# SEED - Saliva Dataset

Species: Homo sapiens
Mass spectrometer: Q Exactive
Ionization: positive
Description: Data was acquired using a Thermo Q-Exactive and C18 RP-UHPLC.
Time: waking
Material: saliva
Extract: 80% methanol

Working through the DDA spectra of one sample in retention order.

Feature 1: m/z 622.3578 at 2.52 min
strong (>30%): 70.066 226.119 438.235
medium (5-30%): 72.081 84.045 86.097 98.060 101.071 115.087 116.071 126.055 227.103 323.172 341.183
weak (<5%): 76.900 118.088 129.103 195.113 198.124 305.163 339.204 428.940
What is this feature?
Likely formula C29H47N7O8 ([M+H]+, ion C29H48N7O8+). Class: Polypeptides.
Peaks: 70.066 C4H8N+; 72.081 C4H10N+; 84.045 C4H6NO+; 86.097 C5H12N+; 98.060 C5H8NO+; 101.071 C4H9N2O+; 115.087 C5H11N2O+; 116.071 C5H10NO2+; 126.055 C6H8NO2+; 129.103 C6H13N2O+; 198.124 C9H16N3O2+; 226.119 C10H16N3O3+; 227.103 C10H15N2O4+; 323.172 C15H23N4O4+; 341.183 C15H25N4O5+; 438.235 C20H32N5O6+

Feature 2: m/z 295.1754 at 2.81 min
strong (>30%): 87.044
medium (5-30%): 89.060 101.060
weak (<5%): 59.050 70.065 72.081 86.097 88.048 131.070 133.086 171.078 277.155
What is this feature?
Likely formula C13H26O7 ([M+H]+, ion C13H27O7+).
Peaks: 87.044 C4H7O2+; 89.060 C4H9O2+; 101.060 C5H9O2+; 133.086 C6H13O3+

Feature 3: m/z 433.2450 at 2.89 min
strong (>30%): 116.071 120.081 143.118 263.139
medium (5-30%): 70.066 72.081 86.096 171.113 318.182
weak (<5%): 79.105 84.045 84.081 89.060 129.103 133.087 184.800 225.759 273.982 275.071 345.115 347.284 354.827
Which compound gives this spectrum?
Likely formula C22H32N4O5 ([M+H]+, ion C22H33N4O5+). Class: Polypeptides.
Chance of each structure for C22H32N4O5 [M+H]+: 0.14 CC(N)C(=O)NC(C(=O)NC(Cc1ccccc1)C(=O)N1CCCC1C(=O)O)C(C)C (in silico); 0.86 other
Peaks: 70.066 C4H8N+; 72.081 C4H10N+; 86.096 C5H12N+; 116.071 C5H10NO2+; 120.081 C8H10N+; 143.118 C7H15N2O+; 171.113 C8H15N2O2+; 263.139 C14H19N2O3+; 318.182 C17H24N3O3+

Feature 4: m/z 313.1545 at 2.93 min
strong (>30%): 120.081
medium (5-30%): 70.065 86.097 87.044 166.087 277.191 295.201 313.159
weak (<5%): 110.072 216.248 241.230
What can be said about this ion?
[M+H]+ of C18H20N2O3: Phe-Phe, NC(Cc1ccccc1)C(=O)NC(Cc1ccccc1)C(=O)O, or an isomer much like it. Class: Carboxylic acids and derivatives.
Chance of each structure for C18H20N2O3 [M+H]+: 0.91 Phe-Phe, NC(Cc1ccccc1)C(=O)NC(Cc1ccccc1)C(=O)O; 0.09 other
Peaks: 70.065 C4H8N+; 86.097 C5H12N+; 87.044 C4H7O2+; 120.081 C8H10N+; 166.087 C9H12NO2+

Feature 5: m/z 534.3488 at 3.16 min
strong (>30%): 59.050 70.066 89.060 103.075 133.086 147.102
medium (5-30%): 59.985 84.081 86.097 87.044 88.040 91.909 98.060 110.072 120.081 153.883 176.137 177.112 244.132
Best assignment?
Composition C23H52NO12+; not identified further. Class: Organooxygen compounds.
Peaks: 59.050 C3H7O+; 87.044 C4H7O2+; 89.060 C4H9O2+; 103.075 C5H11O2+; 133.086 C6H13O3+; 147.102 C7H15O3+; 177.112 C8H17O4+

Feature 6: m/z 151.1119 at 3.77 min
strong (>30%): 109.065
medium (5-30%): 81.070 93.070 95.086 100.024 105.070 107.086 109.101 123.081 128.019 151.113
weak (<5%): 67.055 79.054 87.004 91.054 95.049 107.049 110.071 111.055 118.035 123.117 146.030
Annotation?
Composition C10H15O+; not identified further. Class: Prenol lipids.
Chance of each structure: 0.27 2-Methyl-5-(prop-1-en-2-yl)cyclohex-3-enone, C=C(C)C1C=CC(C)C(=O)C1 as [M+H]+; 0.08 4-hydroxy-2-methyl-4-propan-2-ylcyclohex-2-en-1-one, CC1=CC(O)(C(C)C)CCC1=O as [M+H-H2O]+; 0.06 1s-(-)-Verbenone, CC1=CC(=O)C2CC1C2(C)C as [M+H]+; 0.59 other
Peaks: 67.055 C5H7+ (C5H8O lost); 81.070 C6H9+ (C4H6O lost); 93.070 C7H9+ (C3H6O lost); 95.049 C6H7O+ (C4H8 lost); 95.086 C7H11+ (C3H4O lost); 105.070 C8H9+ (C2H6O lost); 107.049 C7H7O+ (C3H8 lost); 107.086 C8H11+ (C2H4O lost); 109.065 C7H9O+ (C3H6 lost); 109.101 C8H13+ (C2H2O lost); 123.081 C8H11O+ (C2H4 lost); 123.117 C9H15+ (CO lost); 151.113 C10H15O+ precursor

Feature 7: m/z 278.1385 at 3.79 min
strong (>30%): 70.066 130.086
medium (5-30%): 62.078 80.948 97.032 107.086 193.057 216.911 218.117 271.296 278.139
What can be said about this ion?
Likely formula C15H19NO4 ([M+H]+, ion C15H20NO4+). Class: Carboxylic acids and derivatives.
Chance of each structure for C15H19NO4 [M+H]+: 0.21 COC(=O)C1CCCN1C(=O)C(O)Cc1ccccc1 (in silico); 0.79 other
Peaks: 70.066 C4H8N+; 107.086 C8H11+; 130.086 C6H12NO2+; 218.117 C13H16NO2+ (C2H4O2 lost); 278.139 C15H20NO4+ precursor

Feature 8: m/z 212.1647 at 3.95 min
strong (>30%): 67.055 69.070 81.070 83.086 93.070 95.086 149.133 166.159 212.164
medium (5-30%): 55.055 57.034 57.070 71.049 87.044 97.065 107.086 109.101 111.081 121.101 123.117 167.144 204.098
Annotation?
Composition C12H22NO2+; not identified further.
Peaks: 55.055 C4H7+; 57.034 C3H5O+; 57.070 C4H9+; 67.055 C5H7+; 69.070 C5H9+; 71.049 C4H7O+; 81.070 C6H9+; 83.086 C6H11+; 87.044 C4H7O2+; 93.070 C7H9+; 95.086 C7H11+; 97.065 C6H9O+; 107.086 C8H11+; 109.101 C8H13+; 111.081 C7H11O+; 121.101 C9H13+ (C3H9NO2 lost); 123.117 C9H15+ (C3H7NO2 lost); 149.133 C11H17+ (CH5NO2 lost); 166.159 C11H20N+ (CH2O2 lost); 167.144 C11H19O+ (CH3NO lost); 212.164 C12H22NO2+ precursor

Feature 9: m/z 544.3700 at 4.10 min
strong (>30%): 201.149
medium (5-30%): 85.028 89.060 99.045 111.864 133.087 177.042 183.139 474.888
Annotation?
Likely formula C25H50O11 ([M+NH4]+, ion C25H54NO11+).
Chance of each structure for C25H50O11 [M+NH4]+: 0.19 O=C(CCCCCCCCO)OCCOCCOCCOCCOCCOCCOCCOCCO (in silico); 0.81 other
Peaks: 85.028 C4H5O2+; 89.060 C4H9O2+; 99.045 C5H7O2+; 133.087 C6H13O3+; 183.139 C11H19O2+; 201.149 C11H21O3+

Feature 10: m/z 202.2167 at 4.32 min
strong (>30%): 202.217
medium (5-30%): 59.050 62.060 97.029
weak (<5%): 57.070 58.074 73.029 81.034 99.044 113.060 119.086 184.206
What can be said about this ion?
Composition C12H28NO+; not identified further.
Peaks: 57.070 C4H9+; 59.050 C3H7O+; 62.060 C2H8NO+; 184.206 C12H26N+ (H2O lost); 202.217 C12H28NO+ precursor

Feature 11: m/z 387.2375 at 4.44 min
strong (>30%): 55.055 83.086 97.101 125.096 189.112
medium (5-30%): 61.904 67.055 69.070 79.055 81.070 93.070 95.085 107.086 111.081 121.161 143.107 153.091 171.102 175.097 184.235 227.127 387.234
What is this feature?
Composition C20H35O7+; not identified further.
Peaks: 55.055 C4H7+; 67.055 C5H7+; 69.070 C5H9+; 79.055 C6H7+; 81.070 C6H9+; 83.086 C6H11+; 93.070 C7H9+; 95.085 C7H11+; 97.101 C7H13+; 107.086 C8H11+; 111.081 C7H11O+; 125.096 C8H13O+; 143.107 C8H15O2+; 153.091 C9H13O2+; 171.102 C9H15O3+; 175.097 C8H15O4+; 189.112 C9H17O4+; 387.234 C20H35O7+ precursor

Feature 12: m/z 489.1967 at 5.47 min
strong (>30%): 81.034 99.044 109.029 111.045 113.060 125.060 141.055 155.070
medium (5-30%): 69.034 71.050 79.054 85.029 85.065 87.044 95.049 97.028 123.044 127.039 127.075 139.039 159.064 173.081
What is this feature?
Best ion formula, uncertain: C22H33O12+.
Peaks: 69.034 C4H5O+; 71.050 C4H7O+; 79.054 C6H7+; 81.034 C5H5O+; 85.029 C4H5O2+; 85.065 C5H9O+; 87.044 C4H7O2+; 95.049 C6H7O+; 97.028 C5H5O2+; 99.044 C5H7O2+; 109.029 C6H5O2+; 111.045 C6H7O2+; 113.060 C6H9O2+; 123.044 C7H7O2+; 125.060 C7H9O2+; 127.039 C6H7O3+; 127.075 C7H11O2+; 139.039 C7H7O3+; 141.055 C7H9O3+; 155.070 C8H11O3+; 159.064 C7H11O4+; 173.081 C8H13O4+

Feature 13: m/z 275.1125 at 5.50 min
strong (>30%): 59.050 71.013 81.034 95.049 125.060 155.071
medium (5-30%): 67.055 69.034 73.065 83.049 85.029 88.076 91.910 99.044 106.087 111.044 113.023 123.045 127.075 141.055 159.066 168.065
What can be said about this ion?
Best ion formula, uncertain: C12H19O7+.
Peaks: 59.050 C3H7O+; 67.055 C5H7+; 69.034 C4H5O+; 71.013 C3H3O2+; 73.065 C4H9O+; 81.034 C5H5O+; 83.049 C5H7O+; 85.029 C4H5O2+; 95.049 C6H7O+; 99.044 C5H7O2+; 111.044 C6H7O2+; 113.023 C5H5O3+; 123.045 C7H7O2+; 125.060 C7H9O2+; 127.075 C7H11O2+; 141.055 C7H9O3+; 155.071 C8H11O3+; 159.066 C7H11O4+

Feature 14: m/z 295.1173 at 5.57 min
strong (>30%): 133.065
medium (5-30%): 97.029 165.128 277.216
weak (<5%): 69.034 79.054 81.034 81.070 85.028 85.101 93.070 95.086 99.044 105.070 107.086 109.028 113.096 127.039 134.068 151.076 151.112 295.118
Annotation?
Composition C15H19O6+; not identified further.
Peaks: 97.029 C5H5O2+; 107.086 C8H11+; 127.039 C6H7O3+; 133.065 C9H9O+; 151.076 C9H11O2+; 165.128 C11H17O+; 295.118 C15H19O6+ precursor

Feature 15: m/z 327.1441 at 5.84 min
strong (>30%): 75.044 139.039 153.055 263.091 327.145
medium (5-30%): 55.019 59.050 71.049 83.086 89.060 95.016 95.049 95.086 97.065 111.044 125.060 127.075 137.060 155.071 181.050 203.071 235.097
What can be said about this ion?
Composition C16H23O7+; not identified further. Another ion of the same compound would help confirm this.
Peaks: 55.019 C3H3O+; 59.050 C3H7O+; 71.049 C4H7O+; 75.044 C3H7O2+; 83.086 C6H11+; 89.060 C4H9O2+; 95.049 C6H7O+; 95.086 C7H11+; 97.065 C6H9O+; 111.044 C6H7O2+; 125.060 C7H9O2+; 127.075 C7H11O2+; 137.060 C8H9O2+; 139.039 C7H7O3+; 153.055 C8H9O3+; 155.071 C8H11O3+; 181.050 C9H9O4+; 235.097 C13H15O4+ (C3H8O3 lost); 263.091 C14H15O5+ (C2H8O2 lost); 327.145 C16H23O7+ precursor

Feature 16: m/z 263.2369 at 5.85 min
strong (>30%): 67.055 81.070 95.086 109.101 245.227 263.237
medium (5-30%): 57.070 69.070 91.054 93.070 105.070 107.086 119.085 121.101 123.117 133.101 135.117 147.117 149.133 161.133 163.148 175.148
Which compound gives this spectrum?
Composition C18H31O+; not identified further. Class: Fatty Acyls.
Peaks: 57.070 C4H9+; 67.055 C5H7+; 69.070 C5H9+; 81.070 C6H9+; 91.054 C7H7+; 93.070 C7H9+; 95.086 C7H11+; 105.070 C8H9+; 107.086 C8H11+; 109.101 C8H13+; 119.085 C9H11+; 121.101 C9H13+; 123.117 C9H15+; 133.101 C10H13+; 135.117 C10H15+; 147.117 C11H15+; 149.133 C11H17+; 161.133 C12H17+; 163.148 C12H19+; 175.148 C13H19+ (C5H12O lost); 245.227 C18H29+ (H2O lost); 263.237 C18H31O+ precursor

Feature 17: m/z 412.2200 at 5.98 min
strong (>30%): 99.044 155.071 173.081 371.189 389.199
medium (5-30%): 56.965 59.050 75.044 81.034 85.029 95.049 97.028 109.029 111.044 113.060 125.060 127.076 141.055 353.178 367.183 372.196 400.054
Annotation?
Composition C17H34NO10+; not identified further.
Peaks: 59.050 C3H7O+; 75.044 C3H7O2+; 81.034 C5H5O+; 85.029 C4H5O2+; 95.049 C6H7O+; 97.028 C5H5O2+; 99.044 C5H7O2+; 109.029 C6H5O2+; 111.044 C6H7O2+; 113.060 C6H9O2+; 125.060 C7H9O2+; 127.076 C7H11O2+; 141.055 C7H9O3+; 155.071 C8H11O3+; 173.081 C8H13O4+

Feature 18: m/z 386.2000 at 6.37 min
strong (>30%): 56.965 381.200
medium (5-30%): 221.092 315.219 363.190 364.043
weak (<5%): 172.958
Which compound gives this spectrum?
Unassigned.

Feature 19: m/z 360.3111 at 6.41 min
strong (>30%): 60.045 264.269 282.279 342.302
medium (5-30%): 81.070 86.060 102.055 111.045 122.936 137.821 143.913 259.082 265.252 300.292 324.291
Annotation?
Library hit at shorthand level: Cer 20:0;O3 | C20H41NO4 | [M+H]+. Class: ceramide.
Peaks: 60.045 C2H6NO+; 81.070 C6H9+; 86.060 C4H8NO+; 102.055 C4H8NO2+; 264.269 C18H34N+ (C2H8O4 lost); 265.252 C18H33O+ (C2H9NO3 lost); 282.279 C18H36NO+ (C2H6O3 lost); 324.291 C20H38NO2+ (2 H2O lost); 342.302 C20H40NO3+ (H2O lost)

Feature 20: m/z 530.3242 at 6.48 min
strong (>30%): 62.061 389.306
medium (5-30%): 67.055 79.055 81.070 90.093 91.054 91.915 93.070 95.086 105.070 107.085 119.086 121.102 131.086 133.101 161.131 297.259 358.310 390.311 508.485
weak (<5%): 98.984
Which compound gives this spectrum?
Fragments are those of a lysophosphatidylethanolamine. Mass fits LPE 22:4, C27H48NO7P, as [M+H]+. Double-bond position and branching are not determined.
Peaks: 62.061 C2H8NO+; 67.055 C5H7+; 79.055 C6H7+; 81.070 C6H9+; 91.054 C7H7+; 93.070 C7H9+; 95.086 C7H11+; 98.984 H4O4P+; 105.070 C8H9+; 107.085 C8H11+; 119.086 C9H11+; 121.102 C9H13+; 131.086 C10H11+; 133.101 C10H13+; 297.259 C22H33+; 358.310 C24H40NO+; 389.306 C25H41O3+
